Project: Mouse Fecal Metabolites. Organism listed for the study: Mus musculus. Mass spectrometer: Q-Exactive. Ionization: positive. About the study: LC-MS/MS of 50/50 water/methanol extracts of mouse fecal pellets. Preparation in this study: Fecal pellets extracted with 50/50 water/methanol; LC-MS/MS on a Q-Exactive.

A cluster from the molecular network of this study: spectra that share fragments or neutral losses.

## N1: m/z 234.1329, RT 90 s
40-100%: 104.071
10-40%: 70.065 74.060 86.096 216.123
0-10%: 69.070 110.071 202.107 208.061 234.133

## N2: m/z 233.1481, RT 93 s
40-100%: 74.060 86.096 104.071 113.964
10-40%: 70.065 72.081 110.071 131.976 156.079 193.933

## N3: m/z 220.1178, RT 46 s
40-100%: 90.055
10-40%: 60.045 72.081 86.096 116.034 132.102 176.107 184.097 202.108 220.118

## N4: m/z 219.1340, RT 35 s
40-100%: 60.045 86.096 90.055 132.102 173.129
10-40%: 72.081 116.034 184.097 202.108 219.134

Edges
N3 - N4: 0.984 (+O -HN)
N1 - N3: 14.015 (+CH2)
N1 - N2: 0.985 (+O -HN)

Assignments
N3: The precursor loses H2O (water) to 202.108. Formula C9H17NO5, ion [M+H]+. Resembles pantothenic acid (CC(C)(CO)C(O)C(=O)NCCC(=O)O) but not peak for peak; possibly an isomer. Class: Organooxygen compounds.
N4: C9H19N2O4+; most likely C9H18N2O4 as [M+H]+. No structure assigned.
N1: N3 +CH2, so C10H19NO5 as [M+H]+; structure inferred from the neighbour only. Reads as one more CH2 (methylated form or homolog).
N2: Peaks explained: 104.071 C4H10NO2+, 86.096 C5H12N+, 74.060 C3H8NO+. C10H21N2O4+; most likely C10H20N2O4 as [M+H]+. No structure assigned.
